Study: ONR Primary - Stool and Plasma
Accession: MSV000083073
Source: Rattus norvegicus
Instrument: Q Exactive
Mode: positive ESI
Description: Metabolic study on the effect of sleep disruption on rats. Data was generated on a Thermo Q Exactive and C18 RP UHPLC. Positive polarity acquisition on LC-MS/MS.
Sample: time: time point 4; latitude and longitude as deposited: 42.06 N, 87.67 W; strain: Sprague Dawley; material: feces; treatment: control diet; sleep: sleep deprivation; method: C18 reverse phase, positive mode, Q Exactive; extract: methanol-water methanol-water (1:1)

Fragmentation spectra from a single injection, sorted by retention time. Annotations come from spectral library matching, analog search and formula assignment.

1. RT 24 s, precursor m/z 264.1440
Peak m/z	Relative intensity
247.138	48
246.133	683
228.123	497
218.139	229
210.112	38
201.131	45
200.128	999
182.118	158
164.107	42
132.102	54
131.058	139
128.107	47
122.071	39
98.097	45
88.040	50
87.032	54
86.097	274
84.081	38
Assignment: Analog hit: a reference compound | CC(C)(C)C(N)C(=O)OCC(=O)C(O)C(O)C(O)CO | [M+H]+ | delta -30.0106 | -CH2O. That gives C11H21NO6 ([M+H]+). Treat the relationship as a lead only.
Peak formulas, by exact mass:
m/z 246.133 C11H20NO5+
m/z 228.123 C11H18NO4+
m/z 218.139 C10H20NO4+
m/z 210.112 C11H16NO3+
m/z 200.128 C10H18NO3+
m/z 182.118 C10H16NO2+
m/z 164.107 C10H14NO+
m/z 132.102 C6H14NO2+
m/z 128.107 C7H14NO+
m/z 98.097 C6H12N+
m/z 86.097 C5H12N+
m/z 84.081 C5H10N+

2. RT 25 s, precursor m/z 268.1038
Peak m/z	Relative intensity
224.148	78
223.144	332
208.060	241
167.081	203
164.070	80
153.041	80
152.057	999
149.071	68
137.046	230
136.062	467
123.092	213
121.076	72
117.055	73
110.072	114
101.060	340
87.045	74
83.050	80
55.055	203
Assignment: C10H14N5O4+; most likely C10H13N5O4 as [M+H]+. No structure assigned.
Candidates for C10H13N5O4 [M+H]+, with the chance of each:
2'-Deoxyguanosine, N=c1nc(O)c2ncn(C3CC(O)C(CO)O3)c2[nH]1 (48%)
Nc1nc(=O)c2ncn(C3OC(CO)CC3O)c2[nH]1 (5%)
O=c1[nH]c(NC2CC(O)C(CO)O2)nc2nc[nH]c12 (4%)
Nc1nc2nn(C3CC(O)C(CO)O3)cc2c(=O)[nH]1 (4%)
other (39%)
Peak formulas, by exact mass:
m/z 167.081 C8H11N2O2+
m/z 153.041 C5H5N4O2+
m/z 152.057 C5H6N5O+
m/z 149.071 C8H9N2O+
m/z 137.046 C5H5N4O+
m/z 136.062 C5H6N5+
m/z 123.092 C7H11N2+
m/z 121.076 C7H9N2+
m/z 117.055 C5H9O3+
m/z 110.072 C5H8N3+
m/z 101.060 C5H9O2+
m/z 87.045 C4H7O2+
m/z 83.050 C5H7O+
m/z 55.055 C4H7+

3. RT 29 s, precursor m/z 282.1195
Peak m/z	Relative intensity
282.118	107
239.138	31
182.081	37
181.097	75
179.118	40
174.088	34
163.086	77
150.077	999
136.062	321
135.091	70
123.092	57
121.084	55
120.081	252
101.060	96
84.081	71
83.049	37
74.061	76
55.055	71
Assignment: The ion is C11H16N5O4+. Likely class: Purine nucleosides.
Peak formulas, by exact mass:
m/z 282.118 precursor
m/z 181.097 C9H13N2O2+
m/z 179.118 C10H15N2O+
m/z 163.086 C9H11N2O+
m/z 150.077 C6H8N5+
m/z 136.062 C5H6N5+
m/z 135.091 C8H11N2+
m/z 123.092 C7H11N2+
m/z 120.081 C8H10N+
m/z 101.060 C5H9O2+
m/z 84.081 C5H10N+
m/z 74.061 C3H8NO+
m/z 55.055 C4H7+

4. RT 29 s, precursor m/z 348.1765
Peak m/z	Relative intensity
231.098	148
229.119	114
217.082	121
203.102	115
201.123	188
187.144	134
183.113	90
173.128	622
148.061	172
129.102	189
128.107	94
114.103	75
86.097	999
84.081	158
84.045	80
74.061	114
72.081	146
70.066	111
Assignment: C14H26N3O7+; most likely C14H25N3O7 as [M+H]+. No structure assigned.
Candidates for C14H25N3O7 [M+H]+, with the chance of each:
Leu-Ser-Glu, CC(C)CC(N)C(=O)NC(CO)C(=O)NC(CCC(=O)O)C(=O)O (14%)
other (86%)
Peak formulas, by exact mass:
m/z 231.098 C9H15N2O5+
m/z 229.119 C10H17N2O4+
m/z 217.082 C8H13N2O5+
m/z 203.102 C8H15N2O4+
m/z 201.123 C9H17N2O3+
m/z 187.144 C9H19N2O2+
m/z 183.113 C9H15N2O2+
m/z 173.128 C8H17N2O2+
m/z 148.061 C5H10NO4+
m/z 129.102 C6H13N2O+
m/z 128.107 C7H14NO+
m/z 114.103 C5H12N3+
m/z 86.097 C5H12N+
m/z 84.081 C5H10N+
m/z 84.045 C4H6NO+
m/z 74.061 C3H8NO+
m/z 72.081 C4H10N+
m/z 70.066 C4H8N+

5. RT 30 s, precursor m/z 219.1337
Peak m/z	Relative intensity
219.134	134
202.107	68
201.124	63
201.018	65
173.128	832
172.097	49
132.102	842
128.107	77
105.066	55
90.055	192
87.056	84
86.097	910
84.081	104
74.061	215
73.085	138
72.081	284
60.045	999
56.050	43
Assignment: Neutral formula C9H18N2O4 ([M+H]+); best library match Serylleucine, SMILES CC(C)CC(NC(=O)C(N)CO)C(=O)O. Could also be Ser-Ile (CCC(C)C(NC(=O)C(N)CO)C(=O)O). Compound class: Organic acids and derivatives / Carboxylic acids and derivatives.
Peak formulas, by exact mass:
m/z 219.134 precursor
m/z 201.124 C9H17N2O3+
m/z 173.128 C8H17N2O2+
m/z 172.097 C8H14NO3+
m/z 132.102 C6H14NO2+
m/z 128.107 C7H14NO+
m/z 105.066 C3H9N2O2+
m/z 87.056 C3H7N2O+
m/z 86.097 C5H12N+
m/z 84.081 C5H10N+
m/z 74.061 C3H8NO+
m/z 72.081 C4H10N+
m/z 60.045 C2H6NO+

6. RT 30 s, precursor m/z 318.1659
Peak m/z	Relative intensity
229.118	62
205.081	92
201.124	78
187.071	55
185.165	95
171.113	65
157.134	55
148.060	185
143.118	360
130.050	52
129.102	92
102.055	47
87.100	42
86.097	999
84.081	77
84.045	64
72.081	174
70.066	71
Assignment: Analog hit: Leu-Glu | CC(C)CC(N)C(=O)NC(CCC(=O)O)C(=O)O | [M+H]+ | delta +57.0215 | +C2H3NO. So [M+H]+ of C13H23N3O6. The formula is firmer than the structure.
Peak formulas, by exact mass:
m/z 187.071 C7H11N2O4+
m/z 171.113 C8H15N2O2+
m/z 148.060 C5H10NO4+
m/z 143.118 C7H15N2O+
m/z 130.050 C5H8NO3+
m/z 129.102 C6H13N2O+
m/z 102.055 C4H8NO2+
m/z 86.097 C5H12N+
m/z 84.081 C5H10N+
m/z 84.045 C4H6NO+
m/z 72.081 C4H10N+
m/z 70.066 C4H8N+

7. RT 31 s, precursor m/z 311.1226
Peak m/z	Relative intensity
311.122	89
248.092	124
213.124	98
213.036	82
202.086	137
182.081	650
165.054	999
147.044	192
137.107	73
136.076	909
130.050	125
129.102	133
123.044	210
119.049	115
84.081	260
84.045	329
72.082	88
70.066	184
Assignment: C14H18N2O6, [M+H]+: Glutamyltyrosine or an isomer (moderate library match). NC(CCC(O)=NC(Cc1ccc(O)cc1)C(=O)O)C(=O)O.
Peak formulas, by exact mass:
m/z 311.122 precursor
m/z 248.092 C13H14NO4+
m/z 202.086 C12H12NO2+
m/z 182.081 C9H12NO3+
m/z 165.054 C9H9O3+
m/z 147.044 C9H7O2+
m/z 136.076 C8H10NO+
m/z 130.050 C5H8NO3+
m/z 123.044 C7H7O2+
m/z 119.049 C8H7O+
m/z 84.045 C4H6NO+

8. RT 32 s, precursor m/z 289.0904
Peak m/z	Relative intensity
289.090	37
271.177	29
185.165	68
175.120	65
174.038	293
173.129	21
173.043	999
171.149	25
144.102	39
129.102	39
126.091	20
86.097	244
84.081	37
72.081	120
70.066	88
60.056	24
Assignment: C11H14N4NaO4+; most likely C11H14N4O4 as [M+Na]+. No structure assigned.
Peak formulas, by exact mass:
m/z 289.090 precursor
m/z 174.038 C4H6N4O4+•
m/z 173.043 C6H6N4NaO+
m/z 86.097 C5H12N+
m/z 72.081 C4H10N+
m/z 70.066 C4H8N+
